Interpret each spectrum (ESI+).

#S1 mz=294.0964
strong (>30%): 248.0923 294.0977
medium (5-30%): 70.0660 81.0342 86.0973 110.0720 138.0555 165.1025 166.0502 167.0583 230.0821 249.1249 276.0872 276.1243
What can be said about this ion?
Peaks explained: 276.0872 C14H14NO5+, 248.0923 C13H14NO4+. Ion formula C14H16NO6+; adduct and structure open. (p = 0.98). Retention 368 s.

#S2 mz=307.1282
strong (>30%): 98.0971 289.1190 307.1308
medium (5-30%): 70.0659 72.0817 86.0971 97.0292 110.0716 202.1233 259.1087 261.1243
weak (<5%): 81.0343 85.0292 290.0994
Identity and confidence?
Assigned ions: 289.1190 C15H17N2O4+, 98.0971 C6H12N+. Ion formula probably C15H19N2O5+. (p = 0.72). Retention 360 s.

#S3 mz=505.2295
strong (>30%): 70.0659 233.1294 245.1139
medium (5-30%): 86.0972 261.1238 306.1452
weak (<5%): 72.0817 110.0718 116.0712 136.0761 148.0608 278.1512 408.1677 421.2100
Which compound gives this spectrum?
C24H33N4O8+; most likely C24H32N4O8 as [M+H]+. No structure assigned. (p = 0.99). Retention 368 s.
Ranked candidates for C24H32N4O8 [M+H]+: 0.16 O=C(O)CCC(NC(=O)C1CCCN1C(=O)C(Cc1ccc(O)cc1)NC(=O)C1CCCN1)C(=O)O (in silico); 0.84 none of these

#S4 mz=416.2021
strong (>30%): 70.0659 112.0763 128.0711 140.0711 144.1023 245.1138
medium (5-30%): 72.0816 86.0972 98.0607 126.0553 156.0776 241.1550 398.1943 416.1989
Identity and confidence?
Main product ions: 245.1138 C10H17N2O5+, 144.1023 C7H14NO2+, 70.0659 C4H8N+. C18H30N3O8+; most likely C18H29N3O8 as [M+H]+. No structure assigned. (p = 0.99). Retention 367 s.

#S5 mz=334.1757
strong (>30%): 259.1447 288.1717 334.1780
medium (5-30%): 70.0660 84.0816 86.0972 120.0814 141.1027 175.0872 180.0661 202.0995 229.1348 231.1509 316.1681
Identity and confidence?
Main product ions: 288.1717 C16H22N3O2+, 259.1447 C15H19N2O2+, 86.0972 C5H12N+, 84.0816 C5H10N+. C17H24N3O4+; most likely C17H23N3O4 as [M+H]+. No structure assigned. (p = 0.76). Retention 367 s.

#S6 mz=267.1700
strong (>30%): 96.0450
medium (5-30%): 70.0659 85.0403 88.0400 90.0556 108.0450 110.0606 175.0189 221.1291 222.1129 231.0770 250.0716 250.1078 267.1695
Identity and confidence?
C14H23N2O3+; most likely C14H22N2O3 as [M+H]+. No structure assigned. (p = 0.75). Retention 366 s.

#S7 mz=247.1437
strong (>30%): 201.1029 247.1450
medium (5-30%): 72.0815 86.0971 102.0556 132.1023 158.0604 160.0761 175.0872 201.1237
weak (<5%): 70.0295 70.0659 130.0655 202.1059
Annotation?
Ion formula probably C14H19N2O2+. (p = 0.52). Retention 363 s.

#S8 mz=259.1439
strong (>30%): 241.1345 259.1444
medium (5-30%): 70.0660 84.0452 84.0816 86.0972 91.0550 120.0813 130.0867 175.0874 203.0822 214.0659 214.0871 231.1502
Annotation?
Ion formula probably C15H19N2O2+. (p = 0.81). Retention 358 s.

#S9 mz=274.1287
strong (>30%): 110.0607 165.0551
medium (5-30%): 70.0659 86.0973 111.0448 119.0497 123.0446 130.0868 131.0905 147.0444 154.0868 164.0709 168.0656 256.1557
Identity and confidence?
C12H20NO6+; most likely C12H19NO6 as [M+H]+. No structure assigned. (p = 0.83). Retention 364 s.

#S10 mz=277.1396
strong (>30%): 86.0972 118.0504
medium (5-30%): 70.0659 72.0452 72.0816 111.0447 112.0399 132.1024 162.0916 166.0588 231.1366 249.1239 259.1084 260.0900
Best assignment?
C11H21N2O6+; most likely C11H20N2O6 as [M+H]+. No structure assigned. (p = 1.00). Retention 364 s.

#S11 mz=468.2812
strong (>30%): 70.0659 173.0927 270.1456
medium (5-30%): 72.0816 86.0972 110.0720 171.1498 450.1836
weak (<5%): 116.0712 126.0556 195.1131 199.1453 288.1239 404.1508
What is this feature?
Main product ions: 270.1456 C12H20N3O4+, 173.0927 C7H13N2O3+, 70.0659 C4H8N+. C22H38N5O6+; most likely C22H37N5O6 as [M+H]+. No structure assigned. (p = 0.98). Retention 368 s.

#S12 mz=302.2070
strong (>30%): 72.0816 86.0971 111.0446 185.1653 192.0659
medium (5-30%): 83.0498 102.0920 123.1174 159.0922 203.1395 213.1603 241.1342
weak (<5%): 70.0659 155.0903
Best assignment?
C14H28N3O4+; most likely C14H27N3O4 as [M+H]+. No structure assigned. (p = 0.93). Retention 366 s.
Ranked candidates for C14H27N3O4 [M+H]+: 0.23 Ile-Val-Ala, CCC(C)C(N)C(=O)NC(C(=O)NC(C)C(=O)O)C(C)C; 0.04 Val-Ile-Ala, CCC(C)C(NC(=O)C(N)C(C)C)C(=O)NC(C)C(=O)O; 0.03 Leu-Val-Ala, CC(C)CC(N)C(=O)NC(C(=O)NC(C)C(=O)O)C(C)C; 0.70 none of these

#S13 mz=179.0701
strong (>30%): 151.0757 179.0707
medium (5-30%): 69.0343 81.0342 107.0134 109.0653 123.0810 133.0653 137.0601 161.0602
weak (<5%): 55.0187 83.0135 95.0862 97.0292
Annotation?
Assigned ions: 151.0757 C9H11O2+, 137.0601 C8H9O2+. Ion formula C10H11O3+; adduct and structure open. (p = 0.99). Retention 368 s.

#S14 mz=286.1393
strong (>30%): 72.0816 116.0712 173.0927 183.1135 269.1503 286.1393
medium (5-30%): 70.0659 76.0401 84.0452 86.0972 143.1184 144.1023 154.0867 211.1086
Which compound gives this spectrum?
C12H20N3O5+; most likely C12H19N3O5 as [M+H]+. No structure assigned. (p = 0.97). Retention 365 s.

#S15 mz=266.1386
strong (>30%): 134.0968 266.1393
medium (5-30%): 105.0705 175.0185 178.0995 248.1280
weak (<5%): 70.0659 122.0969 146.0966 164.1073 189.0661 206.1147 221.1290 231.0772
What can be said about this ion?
Ion formula C14H20NO4+; adduct and structure open. (p = 1.00). Retention 368 s.

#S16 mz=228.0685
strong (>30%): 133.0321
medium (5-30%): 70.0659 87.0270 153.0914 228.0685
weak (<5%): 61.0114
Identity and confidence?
Ion formula probably C10H14NO3S+. (p = 0.70). Retention 362 s.
Ranked candidates for C10H14NO3S [M]+: 0.17 CSCCC(C(=O)O)[n+]1cccc(O)c1 (in silico); 0.83 none of these

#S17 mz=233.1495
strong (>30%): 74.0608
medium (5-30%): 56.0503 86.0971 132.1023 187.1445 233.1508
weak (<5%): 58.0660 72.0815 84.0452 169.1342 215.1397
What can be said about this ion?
Assigned ions: 187.1445 C9H19N2O2+, 132.1023 C6H14NO2+, 86.0971 C5H12N+, 74.0608 C3H8NO+. Ion formula C10H21N2O4+; adduct and structure open. Class: Carboxylic acids and derivatives. (p = 1.00). Retention 360 s.

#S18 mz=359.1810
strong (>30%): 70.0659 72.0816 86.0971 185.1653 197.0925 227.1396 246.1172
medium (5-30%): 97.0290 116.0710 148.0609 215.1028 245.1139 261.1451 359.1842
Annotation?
Ion formula probably C16H27N2O7+. Another ion of the same compound would help confirm this. (p = 0.72). Retention 367 s.

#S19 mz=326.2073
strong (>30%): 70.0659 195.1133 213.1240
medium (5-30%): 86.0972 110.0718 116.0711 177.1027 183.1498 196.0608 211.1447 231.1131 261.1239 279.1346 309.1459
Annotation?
C16H28N3O4+; most likely C16H27N3O4 as [M+H]+. No structure assigned. (p = 1.00). Retention 359 s.

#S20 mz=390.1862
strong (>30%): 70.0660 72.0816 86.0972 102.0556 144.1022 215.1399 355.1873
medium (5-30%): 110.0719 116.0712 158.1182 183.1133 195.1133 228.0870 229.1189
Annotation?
C16H28N3O8+; most likely C16H27N3O8 as [M+H]+. No structure assigned. (p = 0.97). Retention 359 s.

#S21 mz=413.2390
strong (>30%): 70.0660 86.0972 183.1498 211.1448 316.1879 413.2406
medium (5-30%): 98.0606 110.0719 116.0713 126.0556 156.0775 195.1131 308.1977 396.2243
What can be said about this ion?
C19H33N4O6+; most likely C19H32N4O6 as [M+H]+. No structure assigned. Class: Polypeptides. (p = 1.00). Retention 363 s.

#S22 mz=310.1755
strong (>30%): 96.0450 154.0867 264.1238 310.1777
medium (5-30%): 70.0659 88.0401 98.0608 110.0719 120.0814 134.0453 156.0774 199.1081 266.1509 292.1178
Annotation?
C15H24N3O4+; most likely C15H23N3O4 as [M+H]+. No structure assigned. (p = 0.72). Retention 364 s.

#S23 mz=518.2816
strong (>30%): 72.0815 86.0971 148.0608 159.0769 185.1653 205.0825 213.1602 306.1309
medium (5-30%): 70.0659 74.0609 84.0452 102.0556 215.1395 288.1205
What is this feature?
C22H40N5O9+; most likely C22H39N5O9 as [M+H]+. No structure assigned. (p = 1.00). Retention 361 s.

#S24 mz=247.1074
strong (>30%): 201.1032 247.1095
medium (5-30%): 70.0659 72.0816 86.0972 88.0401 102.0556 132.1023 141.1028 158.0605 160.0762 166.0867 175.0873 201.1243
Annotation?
C13H15N2O3+; most likely C13H14N2O3 as [M+H]+. No structure assigned. (p = 0.91). Retention 365 s.
Ranked candidates for C13H14N2O3 [M+H]+: 0.13 CC1NC(C(=O)O)CC12C(=O)Nc1ccccc12 (in silico); 0.87 none of these

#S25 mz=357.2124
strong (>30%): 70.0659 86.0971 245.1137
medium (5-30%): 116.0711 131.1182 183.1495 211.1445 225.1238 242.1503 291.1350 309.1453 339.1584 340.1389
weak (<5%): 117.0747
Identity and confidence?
C16H29N4O5+; most likely C16H28N4O5 as [M+H]+. No structure assigned. (p = 0.96). Retention 361 s.

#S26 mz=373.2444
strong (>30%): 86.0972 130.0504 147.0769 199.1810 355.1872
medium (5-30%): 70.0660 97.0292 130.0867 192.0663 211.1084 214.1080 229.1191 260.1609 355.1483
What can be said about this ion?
C17H33N4O5+; most likely C17H32N4O5 as [M+H]+. No structure assigned. (p = 1.00). Retention 358 s.

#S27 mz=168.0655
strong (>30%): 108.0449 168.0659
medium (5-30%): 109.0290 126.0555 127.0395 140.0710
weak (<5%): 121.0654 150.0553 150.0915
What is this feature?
Ion formula C8H10NO3+; adduct and structure open. (p = 1.00). Retention 359 s.

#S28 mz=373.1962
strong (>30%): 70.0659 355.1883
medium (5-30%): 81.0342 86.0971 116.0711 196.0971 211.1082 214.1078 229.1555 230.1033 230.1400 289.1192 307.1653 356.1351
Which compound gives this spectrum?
Main product ions: 355.1883 C17H27N2O6+, 229.1555 C11H21N2O3+, 214.1078 C10H16NO4+, 70.0659 C4H8N+. C17H29N2O7+; most likely C17H28N2O7 as [M+H]+. No structure assigned. (p = 0.85). Retention 367 s.

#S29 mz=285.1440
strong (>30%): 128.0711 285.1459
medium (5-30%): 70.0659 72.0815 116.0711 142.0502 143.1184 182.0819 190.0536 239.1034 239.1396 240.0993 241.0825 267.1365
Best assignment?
Ion formula C13H21N2O5+; adduct and structure open. (p = 0.99). Retention 361 s.

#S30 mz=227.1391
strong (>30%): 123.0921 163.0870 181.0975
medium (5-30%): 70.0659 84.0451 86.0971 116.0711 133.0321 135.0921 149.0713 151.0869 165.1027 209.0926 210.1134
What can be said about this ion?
Fragments: 181.0975 C9H13N2O2+, 163.0870 C9H11N2O+, 151.0869 C8H11N2O+, 123.0921 C7H11N2+, 116.0711 C5H10NO2+, 86.0971 C5H12N+. Ion formula C11H19N2O3+; adduct and structure open. (p = 0.97). Retention 367 s.

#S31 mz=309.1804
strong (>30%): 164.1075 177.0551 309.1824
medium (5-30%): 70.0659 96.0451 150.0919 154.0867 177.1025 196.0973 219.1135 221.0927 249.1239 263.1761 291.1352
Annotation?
Peaks explained: 219.1135 C12H15N2O2+, 177.0551 C10H9O3+, 164.1075 C10H14NO+. Ion formula probably C16H25N2O4+. (p = 0.82). Retention 367 s.

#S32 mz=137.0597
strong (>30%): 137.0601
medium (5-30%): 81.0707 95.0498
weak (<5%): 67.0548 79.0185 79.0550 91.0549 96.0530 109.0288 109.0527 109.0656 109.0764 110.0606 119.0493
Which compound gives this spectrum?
Ion formula C8H9O2+; adduct and structure open. (p = 1.00). Retention 369 s.

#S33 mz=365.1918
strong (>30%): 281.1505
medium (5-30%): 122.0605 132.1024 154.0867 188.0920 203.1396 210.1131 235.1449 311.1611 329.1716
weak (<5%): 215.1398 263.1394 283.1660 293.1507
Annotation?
C15H29N2O8+; most likely C15H28N2O8 as [M+H]+. No structure assigned. (p = 0.83). Retention 358 s.

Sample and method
Source given for the study: cereal vinegar sediment (food)
Instrument: Q Exactive HF-X
Extract: 80% methanol
Material: cereal vinegar sediment
Method: positive mode, HSS T3, Q Exactive HF-X
Study: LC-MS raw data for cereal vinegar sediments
